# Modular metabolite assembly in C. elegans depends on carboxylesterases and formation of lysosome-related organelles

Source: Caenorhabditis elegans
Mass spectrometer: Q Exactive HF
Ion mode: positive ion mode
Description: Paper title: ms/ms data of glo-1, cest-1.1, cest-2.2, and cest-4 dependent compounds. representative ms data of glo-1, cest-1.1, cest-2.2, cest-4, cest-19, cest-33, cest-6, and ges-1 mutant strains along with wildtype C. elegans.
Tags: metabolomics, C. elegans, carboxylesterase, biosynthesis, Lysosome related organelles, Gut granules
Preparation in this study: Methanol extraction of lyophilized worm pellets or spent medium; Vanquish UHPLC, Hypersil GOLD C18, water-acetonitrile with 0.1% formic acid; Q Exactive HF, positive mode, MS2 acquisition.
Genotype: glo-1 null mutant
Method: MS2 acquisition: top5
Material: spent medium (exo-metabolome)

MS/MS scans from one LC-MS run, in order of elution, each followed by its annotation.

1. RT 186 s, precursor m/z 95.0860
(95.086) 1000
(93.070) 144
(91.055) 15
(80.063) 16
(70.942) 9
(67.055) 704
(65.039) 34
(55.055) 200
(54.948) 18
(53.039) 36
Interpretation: The ion is C7H11+.
Candidates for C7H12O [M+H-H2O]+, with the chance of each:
  2E,4Z-Heptadien-1-ol, CCC=CC=CCO 0.13
  not listed 0.87
Peak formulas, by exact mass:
  95.086 C7H11+ (precursor)
  67.055 C5H7+
  65.039 C5H5+
  55.055 C4H7+
  53.039 C4H5+

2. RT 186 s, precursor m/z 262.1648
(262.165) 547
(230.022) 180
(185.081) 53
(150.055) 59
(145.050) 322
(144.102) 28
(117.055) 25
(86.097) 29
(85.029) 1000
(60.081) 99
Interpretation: Fragments are those of a acylcarnitine. Mass fits CAR 5:0;O, C12H23NO5, as [M+H]+.
Peak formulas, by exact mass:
  262.165 C12H24NO5+ (precursor)
  185.081 C9H13O4+
  145.050 C6H9O4+
  85.029 C4H5O2+
  60.081 C3H10N+

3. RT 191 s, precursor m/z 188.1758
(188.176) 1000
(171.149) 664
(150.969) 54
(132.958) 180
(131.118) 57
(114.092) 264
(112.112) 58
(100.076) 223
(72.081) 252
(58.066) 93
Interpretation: C9H21N3O, seen as [M+H]+; assigned to N8-Acetylspermidine, CC(=O)NCCCCNCCCN.
Candidates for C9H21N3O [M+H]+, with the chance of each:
  N8-Acetylspermidine, CC(=O)NCCCCNCCCN 0.93
  not listed 0.07
Peak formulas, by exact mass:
  188.176 C9H22N3O+ (precursor)
  171.149 C9H19N2O+
  131.118 C6H15N2O+
  114.092 C6H12NO+
  112.112 C7H14N+
  100.076 C5H10NO+
  72.081 C4H10N+
  58.066 C3H8N+

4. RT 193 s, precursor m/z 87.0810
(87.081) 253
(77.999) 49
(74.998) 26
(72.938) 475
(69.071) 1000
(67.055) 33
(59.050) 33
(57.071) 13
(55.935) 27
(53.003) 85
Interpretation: The ion is C5H11O+.
Candidates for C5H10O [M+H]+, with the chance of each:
  Cyclopentanol, OC1CCCC1 0.18
  2-methyl-3-buten-2-ol, C=CC(C)(C)O 0.05
  2-Methyltetrahydrofuran, CC1CCCO1 0.05
  3-Methyl-3-buten-2-ol, (R)-, C=C(C)C(C)O 0.03
  not listed 0.69
Peak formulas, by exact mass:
  87.081 C5H11O+ (precursor)
  69.071 C5H9+

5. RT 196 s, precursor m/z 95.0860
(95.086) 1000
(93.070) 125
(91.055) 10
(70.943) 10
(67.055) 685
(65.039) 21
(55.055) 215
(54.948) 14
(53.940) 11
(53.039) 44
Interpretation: The ion is C7H11+.
Candidates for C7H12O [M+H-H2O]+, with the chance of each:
  2E,4Z-Heptadien-1-ol, CCC=CC=CCO 0.13
  not listed 0.87
Peak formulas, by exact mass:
  95.086 C7H11+ (precursor)
  67.055 C5H7+
  55.055 C4H7+
  53.039 C4H5+

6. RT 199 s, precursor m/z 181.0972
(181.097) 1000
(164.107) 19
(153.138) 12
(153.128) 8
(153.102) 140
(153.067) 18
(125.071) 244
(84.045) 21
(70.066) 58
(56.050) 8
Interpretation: The ion is C9H13N2O2+.
Peak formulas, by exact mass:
  181.097 C9H13N2O2+ (precursor)
  153.102 C8H13N2O+
  153.067 C7H9N2O2+
  125.071 C6H9N2O+
  84.045 C4H6NO+
  70.066 C4H8N+

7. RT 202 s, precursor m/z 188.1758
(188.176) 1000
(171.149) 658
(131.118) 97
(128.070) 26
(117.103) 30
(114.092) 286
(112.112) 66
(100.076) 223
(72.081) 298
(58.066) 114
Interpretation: [M+H]+ of N8-Acetylspermidine (C9H21N3O); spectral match. C(C)(O)=NCCCCNCCCN Could also be N1-Acetylspermidine (CC(=O)NCCCNCCCCN).
Peak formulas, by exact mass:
  188.176 C9H22N3O+ (precursor)
  171.149 C9H19N2O+
  131.118 C6H15N2O+
  114.092 C6H12NO+
  112.112 C7H14N+
  100.076 C5H10NO+
  72.081 C4H10N+
  58.066 C3H8N+

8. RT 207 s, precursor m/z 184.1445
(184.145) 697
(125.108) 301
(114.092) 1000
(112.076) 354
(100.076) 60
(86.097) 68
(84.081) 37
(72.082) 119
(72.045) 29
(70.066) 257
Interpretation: Best ion formula, uncertain: C9H18N3O+. Another ion of the same compound would help confirm this.
Peak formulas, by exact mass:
  184.145 C9H18N3O+ (precursor)
  125.108 C7H13N2+
  114.092 C6H12NO+
  112.076 C6H10NO+
  100.076 C5H10NO+
  86.097 C5H12N+
  72.082 C4H10N+
  70.066 C4H8N+

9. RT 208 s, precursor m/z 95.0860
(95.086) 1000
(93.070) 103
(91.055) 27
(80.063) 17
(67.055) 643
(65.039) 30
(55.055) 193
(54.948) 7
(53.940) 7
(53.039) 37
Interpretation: The ion is C7H11+.
Candidates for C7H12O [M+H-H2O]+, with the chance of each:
  2E,4Z-Heptadien-1-ol, CCC=CC=CCO 0.13
  not listed 0.87
Peak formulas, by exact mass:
  95.086 C7H11+ (precursor)
  67.055 C5H7+
  65.039 C5H5+
  55.055 C4H7+
  53.039 C4H5+

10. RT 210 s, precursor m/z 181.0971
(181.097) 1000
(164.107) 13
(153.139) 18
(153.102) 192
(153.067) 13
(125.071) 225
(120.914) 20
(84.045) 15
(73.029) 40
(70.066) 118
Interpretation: The ion is C9H13N2O2+.
Peak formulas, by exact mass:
  181.097 C9H13N2O2+ (precursor)
  153.102 C8H13N2O+
  153.067 C7H9N2O2+
  125.071 C6H9N2O+
  84.045 C4H6NO+
  73.029 C3H5O2+
  70.066 C4H8N+

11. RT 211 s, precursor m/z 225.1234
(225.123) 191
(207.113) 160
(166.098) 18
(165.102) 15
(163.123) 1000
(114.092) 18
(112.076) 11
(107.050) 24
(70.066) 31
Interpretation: Ion C11H17N2O3+, likely [M+H]+ of C11H16N2O3; structure open.
Peak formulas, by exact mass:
  225.123 C11H17N2O3+ (precursor)
  207.113 C11H15N2O2+
  163.123 C10H15N2+

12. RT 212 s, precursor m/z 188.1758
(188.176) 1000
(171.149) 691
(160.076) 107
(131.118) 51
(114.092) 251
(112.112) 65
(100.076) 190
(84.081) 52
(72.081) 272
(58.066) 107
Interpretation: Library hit: N8-Acetylspermidine; C9H21N3O; [M+H]+; CC(O)=NCCCCNCCCN. Alternative with the same formula: N1-Acetylspermidine (CC(=O)NCCCNCCCCN). Class: Organic acids and derivatives > Carboximidic acids and derivatives.
Peak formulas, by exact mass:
  188.176 C9H22N3O+ (precursor)
  171.149 C9H19N2O+
  131.118 C6H15N2O+
  114.092 C6H12NO+
  112.112 C7H14N+
  100.076 C5H10NO+
  84.081 C5H10N+
  72.081 C4H10N+
  58.066 C3H8N+

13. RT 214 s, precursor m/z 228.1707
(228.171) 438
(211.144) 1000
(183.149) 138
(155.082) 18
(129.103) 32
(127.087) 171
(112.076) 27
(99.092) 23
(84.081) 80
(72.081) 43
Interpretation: Ion C11H22N3O2+, likely [M+H]+ of C11H21N3O2; structure open.
Candidates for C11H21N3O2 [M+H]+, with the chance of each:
  3-(4-aminobutyl)-6-propan-2-ylpiperazine-2,5-dione, CC(C)C1NC(=O)C(CCCCN)NC1=O (in silico) 0.18
  not listed 0.82
Peak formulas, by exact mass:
  228.171 C11H22N3O2+ (precursor)
  211.144 C11H19N2O2+
  183.149 C10H19N2O+
  127.087 C6H11N2O+
  84.081 C5H10N+
  72.081 C4H10N+

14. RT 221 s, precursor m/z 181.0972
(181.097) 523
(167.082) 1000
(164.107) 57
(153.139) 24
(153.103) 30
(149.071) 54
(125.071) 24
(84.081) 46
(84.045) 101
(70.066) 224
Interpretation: The ion is C9H13N2O2+.
Peak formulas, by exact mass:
  181.097 C9H13N2O2+ (precursor)
  167.082 C8H11N2O2+
  149.071 C8H9N2O+
  84.081 C5H10N+
  84.045 C4H6NO+
  70.066 C4H8N+

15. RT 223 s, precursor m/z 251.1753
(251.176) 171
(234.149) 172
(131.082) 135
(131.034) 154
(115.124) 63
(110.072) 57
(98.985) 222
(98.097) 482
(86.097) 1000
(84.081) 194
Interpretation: Ion C14H23N2O2+, likely [M+H]+ of C14H22N2O2; structure open.
Peak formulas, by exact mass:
  251.176 C14H23N2O2+ (precursor)
  234.149 C14H20NO2+
  131.082 C5H11N2O2+
  115.124 C6H15N2+
  98.097 C6H12N+
  86.097 C5H12N+
  84.081 C5H10N+

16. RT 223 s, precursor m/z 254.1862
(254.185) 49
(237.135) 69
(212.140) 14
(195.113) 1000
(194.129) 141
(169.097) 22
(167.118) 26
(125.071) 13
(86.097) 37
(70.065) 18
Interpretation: Unassigned.

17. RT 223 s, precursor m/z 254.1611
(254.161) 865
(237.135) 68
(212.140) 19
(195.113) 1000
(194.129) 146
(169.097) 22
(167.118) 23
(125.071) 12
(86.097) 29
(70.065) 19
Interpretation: Ion C11H20N5O2+, likely [M+H]+ of C11H19N5O2; structure open. Class: Carboxylic acids and derivatives.
Candidates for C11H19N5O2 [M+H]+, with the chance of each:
  Verpacamide A, NC(N)=NCCCC1NC(=O)C2CCCN2C1=O 0.43
  not listed 0.57
Peak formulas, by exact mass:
  254.161 C11H20N5O2+ (precursor)
  237.135 C11H17N4O2+
  195.113 C10H15N2O2+
  194.129 C10H16N3O+

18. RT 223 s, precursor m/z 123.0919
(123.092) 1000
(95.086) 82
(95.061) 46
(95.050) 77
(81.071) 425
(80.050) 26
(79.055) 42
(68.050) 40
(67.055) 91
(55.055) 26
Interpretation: The ion is C7H11N2+.
Peak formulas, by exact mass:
  123.092 C7H11N2+ (precursor)
  95.061 C5H7N2+
  81.071 C6H9+
  80.050 C5H6N+
  79.055 C6H7+
  68.050 C4H6N+
  67.055 C5H7+
  55.055 C4H7+

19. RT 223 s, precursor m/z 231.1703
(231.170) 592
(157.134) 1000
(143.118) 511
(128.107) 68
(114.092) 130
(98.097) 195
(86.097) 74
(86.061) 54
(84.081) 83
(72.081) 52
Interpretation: Ion C11H23N2O3+, likely [M+H]+ of C11H22N2O3; structure open.
Peak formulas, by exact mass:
  231.170 C11H23N2O3+ (precursor)
  157.134 C8H17N2O+
  143.118 C7H15N2O+
  128.107 C7H14NO+
  114.092 C6H12NO+
  98.097 C6H12N+
  86.097 C5H12N+
  86.061 C4H8NO+
  84.081 C5H10N+
  72.081 C4H10N+

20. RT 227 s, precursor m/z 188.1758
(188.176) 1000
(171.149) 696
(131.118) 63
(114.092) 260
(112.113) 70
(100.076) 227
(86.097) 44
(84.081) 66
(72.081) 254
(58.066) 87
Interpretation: [M+H]+, C9H21N3O, CC(O)=NCCCCNCCCN, N8-Acetylspermidine [level 2] Ambiguous: N1-Acetylspermidine (CC(=O)NCCCNCCCCN) fits too. Class: Organic acids and derivatives > Carboximidic acids and derivatives.
Peak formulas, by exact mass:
  188.176 C9H22N3O+ (precursor)
  171.149 C9H19N2O+
  131.118 C6H15N2O+
  114.092 C6H12NO+
  112.113 C7H14N+
  100.076 C5H10NO+
  84.081 C5H10N+
  72.081 C4H10N+
  58.066 C3H8N+

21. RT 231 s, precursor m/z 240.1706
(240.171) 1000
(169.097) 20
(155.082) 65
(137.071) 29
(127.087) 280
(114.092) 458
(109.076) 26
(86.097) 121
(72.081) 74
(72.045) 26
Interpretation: The ion is C12H22N3O2+.
Peak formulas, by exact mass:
  240.171 C12H22N3O2+ (precursor)
  169.097 C8H13N2O2+
  155.082 C7H11N2O2+
  137.071 C7H9N2O+
  127.087 C6H11N2O+
  114.092 C6H12NO+
  109.076 C6H9N2+
  86.097 C5H12N+
  72.081 C4H10N+
  72.045 C3H6NO+

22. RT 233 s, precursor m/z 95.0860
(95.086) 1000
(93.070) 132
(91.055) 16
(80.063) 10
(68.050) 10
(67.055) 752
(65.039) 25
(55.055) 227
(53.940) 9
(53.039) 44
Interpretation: The ion is C7H11+.
Candidates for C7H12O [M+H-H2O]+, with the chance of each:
  2E,4Z-Heptadien-1-ol, CCC=CC=CCO 0.13
  not listed 0.87
Peak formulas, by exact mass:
  95.086 C7H11+ (precursor)
  67.055 C5H7+
  55.055 C4H7+
  53.039 C4H5+

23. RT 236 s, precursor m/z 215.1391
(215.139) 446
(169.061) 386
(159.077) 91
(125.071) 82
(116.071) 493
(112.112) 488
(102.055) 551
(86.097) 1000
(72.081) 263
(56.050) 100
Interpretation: Ion C10H19N2O3+, likely [M+H]+ of C10H18N2O3; structure open.
Peak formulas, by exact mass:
  215.139 C10H19N2O3+ (precursor)
  159.077 C6H11N2O3+
  125.071 C6H9N2O+
  116.071 C5H10NO2+
  112.112 C7H14N+
  102.055 C4H8NO2+
  86.097 C5H12N+
  72.081 C4H10N+
  56.050 C3H6N+

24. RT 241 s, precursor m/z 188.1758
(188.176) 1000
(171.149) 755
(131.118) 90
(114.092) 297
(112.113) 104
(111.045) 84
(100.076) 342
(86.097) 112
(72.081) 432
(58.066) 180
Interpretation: C9H21N3O, seen as [M+H]+; assigned to N8-Acetylspermidine, CC(=O)NCCCCNCCCN. Class: Carboximidic acids and derivatives.
Candidates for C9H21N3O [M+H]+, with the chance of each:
  N8-Acetylspermidine, CC(=O)NCCCCNCCCN 0.93
  not listed 0.07
Peak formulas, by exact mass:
  188.176 C9H22N3O+ (precursor)
  171.149 C9H19N2O+
  131.118 C6H15N2O+
  114.092 C6H12NO+
  112.113 C7H14N+
  100.076 C5H10NO+
  86.097 C5H12N+
  72.081 C4H10N+
  58.066 C3H8N+

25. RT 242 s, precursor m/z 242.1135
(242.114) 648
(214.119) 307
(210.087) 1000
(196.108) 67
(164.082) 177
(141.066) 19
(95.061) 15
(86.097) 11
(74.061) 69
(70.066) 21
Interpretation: The ion is C10H16N3O4+.
Peak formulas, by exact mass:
  242.114 C10H16N3O4+ (precursor)
  214.119 C9H16N3O3+
  210.087 C9H12N3O3+
  196.108 C9H14N3O2+
  164.082 C8H10N3O+
  74.061 C3H8NO+

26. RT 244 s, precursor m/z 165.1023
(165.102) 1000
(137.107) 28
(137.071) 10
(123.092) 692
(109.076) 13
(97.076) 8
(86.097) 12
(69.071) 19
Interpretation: The ion is C9H13N2O+.
Peak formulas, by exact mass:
  165.102 C9H13N2O+ (precursor)
  137.107 C8H13N2+
  123.092 C7H11N2+

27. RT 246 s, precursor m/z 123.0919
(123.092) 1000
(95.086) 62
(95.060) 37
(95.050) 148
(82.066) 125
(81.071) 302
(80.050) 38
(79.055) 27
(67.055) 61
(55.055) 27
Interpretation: The ion is C7H11N2+.
Peak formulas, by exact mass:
  123.092 C7H11N2+ (precursor)
  95.060 C5H7N2+
  82.066 C5H8N+
  81.071 C6H9+
  80.050 C5H6N+
  79.055 C6H7+
  67.055 C5H7+
  55.055 C4H7+

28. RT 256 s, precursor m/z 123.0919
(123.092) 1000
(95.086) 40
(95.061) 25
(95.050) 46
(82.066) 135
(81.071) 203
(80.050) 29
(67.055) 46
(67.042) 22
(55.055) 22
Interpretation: The ion is C7H11N2+.
Peak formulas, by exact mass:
  123.092 C7H11N2+ (precursor)
  95.061 C5H7N2+
  82.066 C5H8N+
  81.071 C6H9+
  80.050 C5H6N+
  67.055 C5H7+
  55.055 C4H7+

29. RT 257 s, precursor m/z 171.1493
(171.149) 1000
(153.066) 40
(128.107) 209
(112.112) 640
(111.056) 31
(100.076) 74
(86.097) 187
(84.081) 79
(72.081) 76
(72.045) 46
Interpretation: Level 3: related to the [M+H]+ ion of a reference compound, CCNCCCCCNC(C)=O, with -H2 (-2.0157 Da). That gives C9H18N2O ([M+H]+). Suggests two fewer hydrogens (one more ring or double bond). The scaffold is a hypothesis.
Peak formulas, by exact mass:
  171.149 C9H19N2O+ (precursor)
  128.107 C7H14NO+
  112.112 C7H14N+
  86.097 C5H12N+
  84.081 C5H10N+
  72.045 C3H6NO+

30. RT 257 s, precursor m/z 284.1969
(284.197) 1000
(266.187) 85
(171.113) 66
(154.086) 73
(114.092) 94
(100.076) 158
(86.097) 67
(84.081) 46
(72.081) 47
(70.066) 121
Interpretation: Best ion formula, uncertain: C14H26N3O3+.
Peak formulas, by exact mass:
  284.197 C14H26N3O3+ (precursor)
  266.187 C14H24N3O2+
  171.113 C8H15N2O2+
  154.086 C8H12NO2+
  114.092 C6H12NO+
  100.076 C5H10NO+
  86.097 C5H12N+
  84.081 C5H10N+
  72.081 C4H10N+
  70.066 C4H8N+

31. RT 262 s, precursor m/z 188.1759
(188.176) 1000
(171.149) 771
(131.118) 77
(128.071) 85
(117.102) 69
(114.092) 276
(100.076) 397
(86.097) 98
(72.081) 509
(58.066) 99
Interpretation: C9H21N3O, seen as [M+H]+; assigned to N8-Acetylspermidine, CC(=O)NCCCCNCCCN. Class: Carboximidic acids and derivatives.
Candidates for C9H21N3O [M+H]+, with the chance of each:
  N8-Acetylspermidine, CC(=O)NCCCCNCCCN 0.93
  not listed 0.07
Peak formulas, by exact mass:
  188.176 C9H22N3O+ (precursor)
  171.149 C9H19N2O+
  131.118 C6H15N2O+
  117.102 C5H13N2O+
  114.092 C6H12NO+
  100.076 C5H10NO+
  86.097 C5H12N+
  72.081 C4H10N+
  58.066 C3H8N+

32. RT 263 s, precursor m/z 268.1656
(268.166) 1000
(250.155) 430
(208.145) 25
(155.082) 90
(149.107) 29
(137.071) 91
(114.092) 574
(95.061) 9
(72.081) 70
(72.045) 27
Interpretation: The ion is C13H22N3O3+.
Peak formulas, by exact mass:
  268.166 C13H22N3O3+ (precursor)
  208.145 C11H18N3O+
  155.082 C7H11N2O2+
  149.107 C9H13N2+
  137.071 C7H9N2O+
  114.092 C6H12NO+
  72.081 C4H10N+
  72.045 C3H6NO+

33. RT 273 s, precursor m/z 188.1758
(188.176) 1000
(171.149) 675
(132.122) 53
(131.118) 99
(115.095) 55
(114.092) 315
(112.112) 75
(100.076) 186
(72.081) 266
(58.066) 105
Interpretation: Neutral formula C9H21N3O ([M+H]+); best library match N8-Acetylspermidine, SMILES CC(O)=NCCCCNCCCN. Could also be N1-Acetylspermidine (CC(=O)NCCCNCCCCN).
Peak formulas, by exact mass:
  188.176 C9H22N3O+ (precursor)
  171.149 C9H19N2O+
  131.118 C6H15N2O+
  114.092 C6H12NO+
  112.112 C7H14N+
  100.076 C5H10NO+
  72.081 C4H10N+
  58.066 C3H8N+

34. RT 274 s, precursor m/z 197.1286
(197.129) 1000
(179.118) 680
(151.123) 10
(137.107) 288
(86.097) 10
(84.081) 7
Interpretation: Ion C10H17N2O2+, likely [M+H]+ of C10H16N2O2; structure open.
Peak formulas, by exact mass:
  197.129 C10H17N2O2+ (precursor)
  179.118 C10H15N2O+
  137.107 C8H13N2+

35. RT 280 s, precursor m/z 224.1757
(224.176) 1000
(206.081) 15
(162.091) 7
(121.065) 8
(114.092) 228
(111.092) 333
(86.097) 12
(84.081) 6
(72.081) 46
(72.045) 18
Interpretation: The ion is C12H22N3O+.
Peak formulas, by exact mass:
  224.176 C12H22N3O+ (precursor)
  114.092 C6H12NO+
  111.092 C6H11N2+
  72.081 C4H10N+
  72.045 C3H6NO+

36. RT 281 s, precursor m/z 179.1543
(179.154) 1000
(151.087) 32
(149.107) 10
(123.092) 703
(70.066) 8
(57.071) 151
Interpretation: The ion is C11H19N2+.
Peak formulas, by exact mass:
  179.154 C11H19N2+ (precursor)
  123.092 C7H11N2+
  57.071 C4H9+

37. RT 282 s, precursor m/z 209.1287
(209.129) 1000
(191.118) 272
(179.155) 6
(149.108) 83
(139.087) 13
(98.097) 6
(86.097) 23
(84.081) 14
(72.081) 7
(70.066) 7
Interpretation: The ion is C11H17N2O2+.
Peak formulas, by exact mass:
  209.129 C11H17N2O2+ (precursor)
  191.118 C11H15N2O+
  149.108 C9H13N2+
  139.087 C7H11N2O+
  86.097 C5H12N+
  84.081 C5H10N+

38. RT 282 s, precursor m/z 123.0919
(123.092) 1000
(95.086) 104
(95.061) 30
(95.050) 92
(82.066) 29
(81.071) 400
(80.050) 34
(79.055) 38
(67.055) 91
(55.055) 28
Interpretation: The ion is C7H11N2+.
Peak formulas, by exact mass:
  123.092 C7H11N2+ (precursor)
  95.061 C5H7N2+
  82.066 C5H8N+
  81.071 C6H9+
  80.050 C5H6N+
  79.055 C6H7+
  67.055 C5H7+
  55.055 C4H7+
